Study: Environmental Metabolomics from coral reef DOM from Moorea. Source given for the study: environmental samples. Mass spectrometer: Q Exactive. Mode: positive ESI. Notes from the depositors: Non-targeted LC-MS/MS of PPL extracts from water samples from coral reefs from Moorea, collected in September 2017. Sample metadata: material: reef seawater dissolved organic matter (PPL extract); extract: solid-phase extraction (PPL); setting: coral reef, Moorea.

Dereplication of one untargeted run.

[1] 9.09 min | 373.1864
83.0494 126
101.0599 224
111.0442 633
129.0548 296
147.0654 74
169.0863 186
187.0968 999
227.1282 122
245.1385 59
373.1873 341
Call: Composition C18H29O8+; not identified further. Estimated probability 0.96.

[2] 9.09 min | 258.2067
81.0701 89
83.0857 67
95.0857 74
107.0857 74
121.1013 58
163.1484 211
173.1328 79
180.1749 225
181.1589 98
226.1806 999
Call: Composition C14H28NO3+; not identified further. Class: Fatty Acyls. Estimated probability 1.00.

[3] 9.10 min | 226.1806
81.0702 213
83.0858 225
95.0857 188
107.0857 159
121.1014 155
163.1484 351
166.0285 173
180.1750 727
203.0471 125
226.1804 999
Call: Composition C13H24NO2+; not identified further. Estimated probability 1.00.

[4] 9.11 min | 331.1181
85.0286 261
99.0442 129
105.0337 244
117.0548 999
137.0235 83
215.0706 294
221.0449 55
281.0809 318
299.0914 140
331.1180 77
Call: C18H19O6+; most likely C18H18O6 as [M+H]+. No structure assigned. Class: Benzene and substituted derivatives. Estimated probability 0.99.

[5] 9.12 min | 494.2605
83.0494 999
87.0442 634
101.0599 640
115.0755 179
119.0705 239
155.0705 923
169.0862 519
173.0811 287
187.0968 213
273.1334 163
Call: C22H40NO11+; most likely C22H36O11 as [M+NH4]+. No structure assigned. Class: Carboxylic acids and derivatives. Estimated probability 1.00.

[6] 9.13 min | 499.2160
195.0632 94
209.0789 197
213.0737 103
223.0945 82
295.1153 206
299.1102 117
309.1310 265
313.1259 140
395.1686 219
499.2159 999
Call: C22H36NaO11+; most likely C22H36O11 as [M+Na]+. No structure assigned. Estimated probability 0.98.

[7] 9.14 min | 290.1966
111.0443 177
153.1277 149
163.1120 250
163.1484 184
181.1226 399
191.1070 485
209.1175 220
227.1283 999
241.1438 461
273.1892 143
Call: C14H28NO5+; most likely C14H24O5 as [M+NH4]+. No structure assigned. Estimated probability 0.98.

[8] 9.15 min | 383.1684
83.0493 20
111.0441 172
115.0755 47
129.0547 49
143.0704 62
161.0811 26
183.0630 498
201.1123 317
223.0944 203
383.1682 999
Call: C17H28NaO8+; most likely C17H28O8 as [M+Na]+. No structure assigned. Estimated probability 0.99.

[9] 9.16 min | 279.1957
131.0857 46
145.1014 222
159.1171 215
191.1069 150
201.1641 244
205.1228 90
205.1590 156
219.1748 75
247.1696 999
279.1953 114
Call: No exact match. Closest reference: Methyl jasmonate, CCC=CCC1C(=O)CCC1CC(=O)OC ([M+H]+ 225.1485), shifted by +54.0470 (+C4H6). That gives C17H26O3 ([M+H]+). Treat the relationship as a lead only.

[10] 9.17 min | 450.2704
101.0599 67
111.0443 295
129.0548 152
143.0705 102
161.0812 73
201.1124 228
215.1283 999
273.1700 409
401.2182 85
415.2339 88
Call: C21H40NO9+; most likely C21H36O9 as [M+NH4]+. No structure assigned. Estimated probability 0.99.

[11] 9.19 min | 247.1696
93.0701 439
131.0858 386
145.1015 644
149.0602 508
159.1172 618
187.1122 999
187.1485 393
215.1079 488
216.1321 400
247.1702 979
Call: Composition C16H23O2+; not identified further. Estimated probability 1.00. May be an in-source fragment of 9.

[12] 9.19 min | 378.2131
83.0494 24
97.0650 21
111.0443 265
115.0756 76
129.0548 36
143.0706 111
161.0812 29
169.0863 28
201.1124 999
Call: C17H32NO8+; most likely C17H28O8 as [M+NH4]+. No structure assigned. Estimated probability 1.00.

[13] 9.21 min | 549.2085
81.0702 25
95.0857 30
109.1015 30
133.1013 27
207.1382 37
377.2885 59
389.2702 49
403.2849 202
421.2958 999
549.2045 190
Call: No confident match or formula.

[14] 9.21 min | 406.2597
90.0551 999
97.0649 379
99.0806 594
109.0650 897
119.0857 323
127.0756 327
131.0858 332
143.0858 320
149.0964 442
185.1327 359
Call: Composition C23H36NO5+; not identified further. Estimated probability 1.00.

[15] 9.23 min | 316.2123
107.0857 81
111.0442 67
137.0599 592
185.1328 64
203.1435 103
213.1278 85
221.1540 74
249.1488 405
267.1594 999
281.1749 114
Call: Composition C16H30NO5+; not identified further. Estimated probability 1.00.

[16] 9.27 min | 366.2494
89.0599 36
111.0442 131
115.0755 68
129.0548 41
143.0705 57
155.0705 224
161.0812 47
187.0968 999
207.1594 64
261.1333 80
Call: C17H36NO7+; most likely C17H32O7 as [M+NH4]+. No structure assigned. Estimated probability 0.99.
Candidates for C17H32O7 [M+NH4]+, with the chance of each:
0.15 CCCCOCCOCCOCCOC(=O)CCCCC(=O)OC (in silico)
0.85 other

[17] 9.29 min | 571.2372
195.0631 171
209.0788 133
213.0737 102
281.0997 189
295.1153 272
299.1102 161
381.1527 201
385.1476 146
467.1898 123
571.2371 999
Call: C25H40NaO13+; most likely C25H40O13 as [M+Na]+. No structure assigned. Class: Carboxylic acids and derivatives. Estimated probability 0.99.
Candidates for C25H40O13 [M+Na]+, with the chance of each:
0.18 COC(=O)CC(C)OC(=O)CC(C)OC(=O)CC(C)OC(=O)CC(C)OC(=O)CC(C)OC(=O)CC(C)O (in silico)
0.04 CCC(O)C(=O)OC(CC)C(=O)OC(CC)C(=O)OC(CC)C(=O)OC(CC)C(=O)OC(CC)C(=O)OC
0.78 other

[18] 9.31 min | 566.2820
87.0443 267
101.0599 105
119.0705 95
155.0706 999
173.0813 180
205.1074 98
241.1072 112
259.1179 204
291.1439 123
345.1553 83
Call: C25H44NO13+; most likely C25H40O13 as [M+NH4]+. No structure assigned. Class: Carboxylic acids and derivatives. Estimated probability 0.99.
Candidates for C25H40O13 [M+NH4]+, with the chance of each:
0.16 COC(=O)CC(C)OC(=O)CC(C)OC(=O)CC(C)OC(=O)CC(C)OC(=O)CC(C)OC(=O)CC(C)O (in silico)
0.84 other

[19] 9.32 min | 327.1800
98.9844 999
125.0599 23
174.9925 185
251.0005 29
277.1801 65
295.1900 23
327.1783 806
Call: No confident match or formula.

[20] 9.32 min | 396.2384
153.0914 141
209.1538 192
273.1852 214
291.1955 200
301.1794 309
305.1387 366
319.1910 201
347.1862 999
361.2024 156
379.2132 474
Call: C21H34NO6+; most likely C21H30O6 as [M+NH4]+. No structure assigned. Estimated probability 0.97.

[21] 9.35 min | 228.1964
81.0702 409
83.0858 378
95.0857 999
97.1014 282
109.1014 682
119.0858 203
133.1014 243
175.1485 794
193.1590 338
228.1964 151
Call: Composition C13H26NO2+; not identified further. Class: Fatty Acyls. Estimated probability 1.00.

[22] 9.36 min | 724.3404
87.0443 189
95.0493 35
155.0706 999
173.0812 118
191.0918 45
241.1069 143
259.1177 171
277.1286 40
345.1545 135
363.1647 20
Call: C32H54NO17+; most likely C32H50O17 as [M+NH4]+. No structure assigned. Class: Carboxylic acids and derivatives. Estimated probability 0.99.
Candidates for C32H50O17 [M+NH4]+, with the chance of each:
0.24 CC(O)CC(=O)OC(C)CC(=O)OC(C)CC(=O)OC(C)CC(=O)OC(C)CC(=O)OC(C)CC(=O)OC(C)CC(=O)OC(C)CC(=O)O (in silico)
0.76 other

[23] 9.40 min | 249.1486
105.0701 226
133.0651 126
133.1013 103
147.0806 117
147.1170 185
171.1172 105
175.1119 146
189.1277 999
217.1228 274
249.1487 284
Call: Composition C15H21O3+; not identified further. Estimated probability 1.00.

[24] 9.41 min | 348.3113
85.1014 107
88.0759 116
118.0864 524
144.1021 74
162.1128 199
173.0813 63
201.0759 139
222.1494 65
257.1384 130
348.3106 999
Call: C19H42NO4+; most likely C19H41NO4 as [M+H]+. No structure assigned. Estimated probability 0.91.
Candidates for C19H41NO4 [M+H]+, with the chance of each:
0.47 1-[bis(2-hydroxyethyl)amino]-3-dodecoxypropan-2-ol, CCCCCCCCCCCCOCC(O)CN(CCO)CCO
0.53 other

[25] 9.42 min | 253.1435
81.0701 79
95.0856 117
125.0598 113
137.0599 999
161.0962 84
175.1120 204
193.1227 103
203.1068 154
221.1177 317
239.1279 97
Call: C14H21O4+; most likely C14H20O4 as [M+H]+. No structure assigned. Estimated probability 0.71.

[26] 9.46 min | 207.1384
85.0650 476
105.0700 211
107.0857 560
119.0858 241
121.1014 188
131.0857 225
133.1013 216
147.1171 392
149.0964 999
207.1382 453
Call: Composition C13H19O2+; not identified further. Estimated probability 1.00.

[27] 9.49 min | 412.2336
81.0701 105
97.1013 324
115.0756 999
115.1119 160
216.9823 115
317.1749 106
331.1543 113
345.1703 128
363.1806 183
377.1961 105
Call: Tentative composition C21H34NO7+. Estimated probability 0.89.

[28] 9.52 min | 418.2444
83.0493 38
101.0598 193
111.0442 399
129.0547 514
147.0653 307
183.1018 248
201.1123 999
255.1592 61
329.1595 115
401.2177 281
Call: Composition C20H36NO8+; not identified further. Estimated probability 1.00.

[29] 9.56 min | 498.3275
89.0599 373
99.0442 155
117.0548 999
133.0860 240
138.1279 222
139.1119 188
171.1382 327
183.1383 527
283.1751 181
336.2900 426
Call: Composition C23H48NO10+; not identified further. Estimated probability 1.00.

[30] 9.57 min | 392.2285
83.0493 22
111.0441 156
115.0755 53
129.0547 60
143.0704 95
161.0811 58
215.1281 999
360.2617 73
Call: C18H34NO8+; most likely C18H30O8 as [M+NH4]+. No structure assigned. Estimated probability 0.98.
Candidates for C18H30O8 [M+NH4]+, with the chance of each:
0.26 COC(=O)CCCCC(=O)OCCCCOC(=O)CCCCC(=O)OC
0.74 other

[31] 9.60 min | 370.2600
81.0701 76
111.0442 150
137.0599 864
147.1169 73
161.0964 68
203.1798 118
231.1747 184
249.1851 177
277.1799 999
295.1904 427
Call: Tentative composition C20H36NO5+. Estimated probability 0.84.

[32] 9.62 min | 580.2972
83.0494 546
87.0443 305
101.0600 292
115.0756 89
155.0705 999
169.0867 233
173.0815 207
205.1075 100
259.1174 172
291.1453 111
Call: C26H46NO13+; most likely C26H42O13 as [M+NH4]+. No structure assigned. Estimated probability 1.00.

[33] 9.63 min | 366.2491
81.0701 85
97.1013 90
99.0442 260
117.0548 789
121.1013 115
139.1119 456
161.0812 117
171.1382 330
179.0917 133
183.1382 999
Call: C17H36NO7+; most likely C17H32O7 as [M+NH4]+. No structure assigned. Class: Carboxylic acids and derivatives. Estimated probability 0.98.

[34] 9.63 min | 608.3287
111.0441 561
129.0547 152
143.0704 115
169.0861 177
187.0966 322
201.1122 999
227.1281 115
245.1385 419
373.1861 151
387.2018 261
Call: C28H50NO13+; most likely C28H46O13 as [M+NH4]+. No structure assigned. Estimated probability 0.99.

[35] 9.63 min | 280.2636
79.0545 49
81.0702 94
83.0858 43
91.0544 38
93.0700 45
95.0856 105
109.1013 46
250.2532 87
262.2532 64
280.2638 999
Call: Composition C18H34NO+; not identified further. Estimated probability 0.98.

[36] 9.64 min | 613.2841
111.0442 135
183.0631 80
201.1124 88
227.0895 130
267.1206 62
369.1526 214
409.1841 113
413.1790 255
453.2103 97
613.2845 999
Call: C28H46NaO13+; most likely C28H46O13 as [M+Na]+. No structure assigned. Estimated probability 0.96.

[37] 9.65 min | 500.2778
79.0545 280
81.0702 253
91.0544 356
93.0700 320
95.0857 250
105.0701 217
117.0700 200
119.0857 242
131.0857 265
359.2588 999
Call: Lipid: LPE 20:5 (C25H42NO7P, [M+H]+).

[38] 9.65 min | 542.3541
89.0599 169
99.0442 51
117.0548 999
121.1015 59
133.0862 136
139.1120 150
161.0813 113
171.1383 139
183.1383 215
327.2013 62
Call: C25H52NO11+; most likely C25H48O11 as [M+NH4]+. No structure assigned. Estimated probability 0.98.
